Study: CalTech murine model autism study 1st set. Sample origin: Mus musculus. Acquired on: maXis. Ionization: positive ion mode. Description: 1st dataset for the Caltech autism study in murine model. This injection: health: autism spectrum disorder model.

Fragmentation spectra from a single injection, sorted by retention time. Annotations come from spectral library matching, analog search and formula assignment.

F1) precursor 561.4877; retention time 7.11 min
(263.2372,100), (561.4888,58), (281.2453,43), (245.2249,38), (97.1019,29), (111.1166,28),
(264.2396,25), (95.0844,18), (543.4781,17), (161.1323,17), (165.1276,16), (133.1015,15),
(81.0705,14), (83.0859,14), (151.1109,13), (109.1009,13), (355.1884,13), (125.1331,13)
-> The ion is C36H65O4+.
Annotated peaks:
- 81.0705 C6H9+
- 83.0859 C6H11+
- 95.0844 C7H11+
- 97.1019 C7H13+
- 109.1009 C8H13+
- 111.1166 C8H15+
- 133.1015 C10H13+
- 151.1109 C10H15O+
- 161.1323 C12H17+
- 165.1276 C11H17O+
- 245.2249 C18H29+
- 263.2372 C18H31O+
- 281.2453 C18H33O2+
- 543.4781 C36H63O3+ (loss of H2O)
- 561.4888 C36H65O4+ (precursor)

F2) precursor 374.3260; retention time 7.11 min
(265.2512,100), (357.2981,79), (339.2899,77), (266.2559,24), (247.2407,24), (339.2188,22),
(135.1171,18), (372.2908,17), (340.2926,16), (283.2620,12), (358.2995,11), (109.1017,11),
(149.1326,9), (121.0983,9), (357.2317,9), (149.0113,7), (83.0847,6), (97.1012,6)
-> Lipid MG 18:1 (C21H40O4, [M+NH4]+); chains and positions are not fixed.
Annotated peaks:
- 83.0847 C6H11+
- 97.1012 C7H13+
- 109.1017 C8H13+
- 135.1171 C10H15+
- 149.1326 C11H17+
- 247.2407 C18H31+
- 265.2512 C18H33O+
- 283.2620 C18H35O2+ (loss of C3H9NO2)
- 339.2899 C21H39O3+ (loss of H2O + NH3)
- 357.2981 C21H41O4+ (loss of NH3)

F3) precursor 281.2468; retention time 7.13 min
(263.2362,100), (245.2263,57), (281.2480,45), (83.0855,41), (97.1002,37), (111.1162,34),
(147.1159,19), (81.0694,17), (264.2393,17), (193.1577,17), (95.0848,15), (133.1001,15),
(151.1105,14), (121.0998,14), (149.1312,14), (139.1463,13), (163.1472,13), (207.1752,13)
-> The ion is C18H33O2+.
Annotated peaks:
- 81.0694 C6H9+
- 83.0855 C6H11+
- 95.0848 C7H11+
- 97.1002 C7H13+
- 111.1162 C8H15+
- 121.0998 C9H13+
- 133.1001 C10H13+
- 147.1159 C11H15+
- 149.1312 C11H17+
- 151.1105 C10H15O+
- 163.1472 C12H19+
- 193.1577 C13H21O+ (loss of C5H12O)
- 245.2263 C18H29+ (loss of 2 H2O)
- 263.2362 C18H31O+ (loss of H2O)
- 281.2480 C18H33O2+ (precursor)

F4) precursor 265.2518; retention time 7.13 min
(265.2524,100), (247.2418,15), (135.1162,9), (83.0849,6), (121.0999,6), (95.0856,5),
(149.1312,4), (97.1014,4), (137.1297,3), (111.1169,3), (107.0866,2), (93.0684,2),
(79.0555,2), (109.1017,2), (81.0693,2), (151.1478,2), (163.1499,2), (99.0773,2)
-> The ion is C18H33O+. Class: Fatty Acyls. Possibly formed in the source.
Annotated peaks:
- 81.0693 C6H9+
- 83.0849 C6H11+
- 93.0684 C7H9+
- 95.0856 C7H11+
- 97.1014 C7H13+
- 109.1017 C8H13+
- 111.1169 C8H15+
- 121.0999 C9H13+
- 135.1162 C10H15+
- 149.1312 C11H17+
- 151.1478 C11H19+
- 247.2418 C18H31+ (loss of H2O)
- 265.2524 C18H33O+ (precursor)

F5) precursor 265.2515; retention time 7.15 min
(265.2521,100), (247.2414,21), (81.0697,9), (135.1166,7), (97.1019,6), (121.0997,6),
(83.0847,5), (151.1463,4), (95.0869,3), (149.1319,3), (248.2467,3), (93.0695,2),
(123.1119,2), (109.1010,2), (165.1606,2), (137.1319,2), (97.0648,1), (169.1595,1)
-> The ion is C18H33O+. Possibly formed in the source. May be an in-source fragment of F2.
Annotated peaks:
- 81.0697 C6H9+
- 83.0847 C6H11+
- 93.0695 C7H9+
- 97.0648 C6H9O+
- 97.1019 C7H13+
- 109.1010 C8H13+
- 121.0997 C9H13+
- 135.1166 C10H15+
- 137.1319 C10H17+
- 149.1319 C11H17+
- 247.2414 C18H31+ (loss of H2O)
- 265.2521 C18H33O+ (precursor)

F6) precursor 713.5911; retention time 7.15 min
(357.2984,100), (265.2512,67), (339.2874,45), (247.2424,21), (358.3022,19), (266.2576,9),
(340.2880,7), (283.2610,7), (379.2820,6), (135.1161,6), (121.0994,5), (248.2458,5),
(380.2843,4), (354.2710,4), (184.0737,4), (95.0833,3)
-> The ion is C42H81O8+.
Annotated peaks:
- 135.1161 C10H15+
- 247.2424 C18H31+
- 265.2512 C18H33O+
- 283.2610 C18H35O2+
- 339.2874 C21H39O3+
- 357.2984 C21H41O4+
- 379.2820 C23H39O4+

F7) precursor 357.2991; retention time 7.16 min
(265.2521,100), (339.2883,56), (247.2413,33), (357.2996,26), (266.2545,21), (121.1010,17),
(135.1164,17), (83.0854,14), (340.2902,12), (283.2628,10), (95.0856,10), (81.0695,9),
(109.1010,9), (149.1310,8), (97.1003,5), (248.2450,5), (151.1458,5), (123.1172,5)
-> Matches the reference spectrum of MG 18:1: C21H40O4, ion [M+H]+. May be an in-source fragment of F2.
Annotated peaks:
- 81.0695 C6H9+
- 83.0854 C6H11+
- 95.0856 C7H11+
- 97.1003 C7H13+
- 109.1010 C8H13+
- 121.1010 C9H13+
- 123.1172 C9H15+
- 135.1164 C10H15+
- 149.1310 C11H17+
- 247.2413 C18H31+
- 265.2521 C18H33O+ (loss of C3H8O3)
- 283.2628 C18H35O2+ (loss of C3H6O2)
- 339.2883 C21H39O3+ (loss of H2O)
- 357.2996 C21H41O4+ (precursor)

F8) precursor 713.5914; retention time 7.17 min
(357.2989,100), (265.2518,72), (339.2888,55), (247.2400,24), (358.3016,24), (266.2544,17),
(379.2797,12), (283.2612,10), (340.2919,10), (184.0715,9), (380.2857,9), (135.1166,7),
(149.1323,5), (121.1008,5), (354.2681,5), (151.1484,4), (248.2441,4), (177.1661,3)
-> The ion is C42H81O8+. Class: Glycerolipids.
Annotated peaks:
- 121.1008 C9H13+
- 135.1166 C10H15+
- 149.1323 C11H17+
- 151.1484 C11H19+
- 247.2400 C18H31+
- 265.2518 C18H33O+
- 283.2612 C18H35O2+
- 339.2888 C21H39O3+
- 357.2989 C21H41O4+

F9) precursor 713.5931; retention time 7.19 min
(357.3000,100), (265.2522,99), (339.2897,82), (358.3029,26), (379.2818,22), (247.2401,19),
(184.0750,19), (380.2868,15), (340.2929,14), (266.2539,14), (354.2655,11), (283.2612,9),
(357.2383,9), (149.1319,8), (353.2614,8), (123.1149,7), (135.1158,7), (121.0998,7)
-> The ion is C42H81O8+. Class: Glycerolipids.
Annotated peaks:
- 121.0998 C9H13+
- 135.1158 C10H15+
- 149.1319 C11H17+
- 247.2401 C18H31+
- 265.2522 C18H33O+
- 283.2612 C18H35O2+
- 339.2897 C21H39O3+
- 357.3000 C21H41O4+
- 379.2818 C23H39O4+

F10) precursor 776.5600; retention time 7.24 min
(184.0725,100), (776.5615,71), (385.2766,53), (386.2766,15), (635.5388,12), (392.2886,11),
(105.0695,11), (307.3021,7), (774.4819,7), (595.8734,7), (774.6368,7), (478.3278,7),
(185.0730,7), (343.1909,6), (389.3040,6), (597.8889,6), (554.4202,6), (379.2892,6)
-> The ion is C45H79NO7P+. Class: Glycerophospholipids.
Annotated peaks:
- 105.0695 C8H9+
- 184.0725 C5H15NO4P+
- 343.1909 C21H27O4+
- 385.2766 C28H35N+•
- 389.3040 C25H41O3+
- 392.2886 C20H43NO4P+
- 478.3278 C24H49NO6P+
- 554.4202 C35H56NO4+
- 635.5388 C43H71O3+
- 776.5615 C45H79NO7P+ (precursor)

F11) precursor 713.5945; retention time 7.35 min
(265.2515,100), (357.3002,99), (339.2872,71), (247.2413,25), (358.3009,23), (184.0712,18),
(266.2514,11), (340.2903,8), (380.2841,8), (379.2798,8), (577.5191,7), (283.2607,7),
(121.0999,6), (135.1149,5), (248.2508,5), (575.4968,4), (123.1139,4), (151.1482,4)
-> The ion is C42H81O8+.
Annotated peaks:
- 121.0999 C9H13+
- 151.1482 C11H19+
- 184.0712 C9H12O4+•
- 247.2413 C18H31+
- 265.2515 C18H33O+
- 283.2607 C18H35O2+
- 339.2872 C21H39O3+
- 357.3002 C21H41O4+
- 577.5191 C37H69O4+

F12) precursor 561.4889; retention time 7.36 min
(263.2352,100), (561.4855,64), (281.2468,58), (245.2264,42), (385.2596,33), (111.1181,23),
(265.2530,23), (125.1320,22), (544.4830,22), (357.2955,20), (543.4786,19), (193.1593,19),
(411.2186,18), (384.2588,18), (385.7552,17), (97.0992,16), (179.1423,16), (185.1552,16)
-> The ion is C36H65O4+.
Annotated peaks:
- 125.1320 C9H17+
- 179.1423 C12H19O+
- 245.2264 C18H29+
- 263.2352 C18H31O+
- 265.2530 C18H33O+
- 281.2468 C18H33O2+
- 543.4786 C36H63O3+ (loss of H2O)
- 544.4830 C36H64O3+•
- 561.4855 C36H65O4+ (precursor)

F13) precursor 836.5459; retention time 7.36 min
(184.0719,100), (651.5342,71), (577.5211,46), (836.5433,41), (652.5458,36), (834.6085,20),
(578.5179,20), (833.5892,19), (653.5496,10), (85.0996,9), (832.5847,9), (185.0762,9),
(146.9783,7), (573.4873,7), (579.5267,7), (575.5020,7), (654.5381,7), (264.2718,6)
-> Likely formula C46H78NO10P ([M+H]+, ion C46H79NO10P+).
Annotated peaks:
- 184.0719 C5H15NO4P+
- 573.4873 C37H65O4+
- 575.5020 C37H67O4+
- 577.5211 C40H67NO+•
- 652.5458 C39H74NO6+
- 836.5433 C46H79NO10P+ (precursor)

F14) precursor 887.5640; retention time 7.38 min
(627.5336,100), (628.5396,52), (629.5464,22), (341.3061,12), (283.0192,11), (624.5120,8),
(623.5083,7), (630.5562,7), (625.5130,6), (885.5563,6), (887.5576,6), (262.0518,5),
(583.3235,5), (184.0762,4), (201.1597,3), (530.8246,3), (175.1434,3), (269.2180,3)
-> Likely formula C47H83O13P ([M+H]+, ion C47H84O13P+). Class: Glycerophospholipids.
Annotated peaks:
- 283.0192 C8H12O9P+
- 583.3235 C27H52O11P+
- 623.5083 C34H71O9+
- 627.5336 C41H71O4+
- 628.5396 C41H72O4+•
- 629.5464 C41H73O4+
- 887.5576 C47H84O13P+ (precursor)

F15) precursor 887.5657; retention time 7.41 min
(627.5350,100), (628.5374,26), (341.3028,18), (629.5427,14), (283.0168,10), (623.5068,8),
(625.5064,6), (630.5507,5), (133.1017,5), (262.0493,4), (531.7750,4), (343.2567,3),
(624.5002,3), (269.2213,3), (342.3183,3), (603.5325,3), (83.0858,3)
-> Likely formula C47H83O13P ([M+H]+, ion C47H84O13P+).
Annotated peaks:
- 133.1017 C10H13+
- 341.3028 C21H41O3+
- 623.5068 C34H71O9+
- 627.5350 C41H71O4+

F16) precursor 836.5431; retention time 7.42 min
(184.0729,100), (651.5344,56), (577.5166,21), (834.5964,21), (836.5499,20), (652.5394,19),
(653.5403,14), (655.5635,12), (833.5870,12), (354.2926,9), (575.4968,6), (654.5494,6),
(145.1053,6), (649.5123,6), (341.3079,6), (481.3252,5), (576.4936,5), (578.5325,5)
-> PS 40:6, C46H78NO10P, [M+H]+; phosphatidylserine by its class-specific fragments.
Annotated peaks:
- 481.3252 C24H50O7P+
- 577.5166 C37H69O4+
- 655.5635 C43H75O4+
- 836.5499 C46H79NO10P+ (precursor)

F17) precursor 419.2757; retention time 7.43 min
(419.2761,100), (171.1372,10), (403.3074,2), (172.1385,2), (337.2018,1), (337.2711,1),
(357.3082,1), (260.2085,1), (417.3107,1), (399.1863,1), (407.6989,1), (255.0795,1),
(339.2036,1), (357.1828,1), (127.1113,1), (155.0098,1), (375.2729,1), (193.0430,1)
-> The ion is C23H40NaO5+. Another ion of the same compound would help confirm this.
Annotated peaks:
- 127.1113 C8H15O+
- 171.1372 C10H19O2+
- 419.2761 C23H40NaO5+ (precursor)

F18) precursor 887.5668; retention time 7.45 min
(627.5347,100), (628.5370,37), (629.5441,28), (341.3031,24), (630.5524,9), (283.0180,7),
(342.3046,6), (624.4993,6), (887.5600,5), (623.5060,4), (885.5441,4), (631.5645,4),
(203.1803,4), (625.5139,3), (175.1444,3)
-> Likely formula C47H83O13P ([M+H]+, ion C47H84O13P+). Class: Glycerophospholipids.
Annotated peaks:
- 341.3031 C21H41O3+
- 623.5060 C34H71O9+
- 627.5347 C41H71O4+
- 629.5441 C41H73O4+
- 887.5600 C47H84O13P+ (precursor)

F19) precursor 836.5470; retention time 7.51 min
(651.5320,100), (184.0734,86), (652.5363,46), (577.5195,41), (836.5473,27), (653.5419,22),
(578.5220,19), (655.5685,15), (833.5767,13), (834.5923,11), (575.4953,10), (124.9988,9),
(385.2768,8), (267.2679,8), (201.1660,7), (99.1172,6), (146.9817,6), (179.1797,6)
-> Likely formula C46H78NO10P ([M+H]+, ion C46H79NO10P+). Class: Glycerophospholipids.
Annotated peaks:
- 99.1172 C7H15+
- 124.9988 C2H6O4P+
- 179.1797 C13H23+
- 184.0734 C5H15NO4P+
- 267.2679 C18H35O+
- 836.5473 C46H79NO10P+ (precursor)

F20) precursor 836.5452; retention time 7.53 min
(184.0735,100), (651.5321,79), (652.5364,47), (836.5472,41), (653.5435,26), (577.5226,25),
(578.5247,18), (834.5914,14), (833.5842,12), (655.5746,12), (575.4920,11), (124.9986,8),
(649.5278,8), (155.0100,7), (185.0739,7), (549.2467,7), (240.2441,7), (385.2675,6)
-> Level 3: PS 40:6 | C46H78NO10P | [M+H]+.
Annotated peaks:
- 155.0100 C3H8O5P+
- 385.2675 C18H42O6P+
- 577.5226 C40H67NO+•
- 649.5278 C40H74O4P+
- 836.5472 C46H79NO10P+ (precursor)

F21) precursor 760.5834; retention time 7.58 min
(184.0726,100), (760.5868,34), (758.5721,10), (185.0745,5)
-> PC 34:1, C42H82NO8P, [M+H]+; phosphatidylcholine by its class-specific fragments.
Annotated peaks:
- 184.0726 C5H15NO4P+
- 760.5868 C42H83NO8P+ (precursor)

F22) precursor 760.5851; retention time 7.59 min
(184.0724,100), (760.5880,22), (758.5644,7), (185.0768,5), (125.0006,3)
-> [M+H]+ of PC 34:1, C42H82NO8P (rule-based lipid annotation). Only the total of carbons and double bonds is known.
Annotated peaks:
- 184.0724 C5H15NO4P+
- 760.5880 C42H83NO8P+ (precursor)

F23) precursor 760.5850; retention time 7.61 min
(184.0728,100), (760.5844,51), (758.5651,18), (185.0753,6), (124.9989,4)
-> Level 3: PC 34:1 | C42H82NO8P | [M+H]+.
Annotated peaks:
- 124.9989 C2H6O4P+
- 184.0728 C5H15NO4P+
- 760.5844 C42H83NO8P+ (precursor)

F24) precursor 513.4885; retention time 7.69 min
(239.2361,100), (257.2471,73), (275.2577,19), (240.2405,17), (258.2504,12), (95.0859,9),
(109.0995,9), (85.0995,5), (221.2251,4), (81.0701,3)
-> The ion is C32H65O4+.
Annotated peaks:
- 95.0859 C7H11+
- 221.2251 C16H29+
- 239.2361 C16H31O+
- 257.2471 C16H33O2+
- 275.2577 C16H35O3+

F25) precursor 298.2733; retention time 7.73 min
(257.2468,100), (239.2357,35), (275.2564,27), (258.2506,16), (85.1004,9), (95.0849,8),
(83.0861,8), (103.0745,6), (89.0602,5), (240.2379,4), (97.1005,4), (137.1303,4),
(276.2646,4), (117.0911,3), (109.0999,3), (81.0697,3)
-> The ion is C18H36NO2+.
Annotated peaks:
- 83.0861 C6H11+
- 85.1004 C6H13+
- 95.0849 C7H11+
- 97.1005 C7H13+
- 103.0745 C5H11O2+
- 239.2357 C16H31O+ (loss of C2H5NO)
- 257.2468 C16H33O2+ (loss of C2H3N)

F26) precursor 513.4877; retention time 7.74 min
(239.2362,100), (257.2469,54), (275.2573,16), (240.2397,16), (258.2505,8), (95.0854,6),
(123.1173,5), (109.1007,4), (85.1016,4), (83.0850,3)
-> The ion is C32H65O4+. Class: Fatty Acyls.
Annotated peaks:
- 85.1016 C6H13+
- 95.0854 C7H11+
- 109.1007 C8H13+
- 123.1173 C9H15+
- 239.2362 C16H31O+
- 257.2469 C16H33O2+
- 275.2573 C16H35O3+

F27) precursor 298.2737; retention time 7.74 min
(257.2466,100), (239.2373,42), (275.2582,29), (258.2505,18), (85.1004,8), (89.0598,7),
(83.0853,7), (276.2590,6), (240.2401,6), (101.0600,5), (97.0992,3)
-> The ion is C18H36NO2+.
Annotated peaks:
- 83.0853 C6H11+
- 85.1004 C6H13+
- 101.0600 C5H9O2+
- 239.2373 C16H31O+ (loss of C2H5NO)
- 257.2466 C16H33O2+ (loss of C2H3N)

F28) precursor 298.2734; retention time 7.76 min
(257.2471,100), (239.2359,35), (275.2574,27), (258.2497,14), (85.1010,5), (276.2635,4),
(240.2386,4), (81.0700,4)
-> The ion is C18H36NO2+.
Annotated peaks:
- 85.1010 C6H13+
- 239.2359 C16H31O+ (loss of C2H5NO)
- 257.2471 C16H33O2+ (loss of C2H3N)

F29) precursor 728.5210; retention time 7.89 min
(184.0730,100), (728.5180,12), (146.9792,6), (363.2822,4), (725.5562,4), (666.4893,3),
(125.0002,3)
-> Lipid PC 32:3 (C40H74NO8P, [M+H]+); chains and positions are not fixed.
Annotated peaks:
- 184.0730 C5H15NO4P+
- 728.5180 C40H75NO8P+ (precursor)
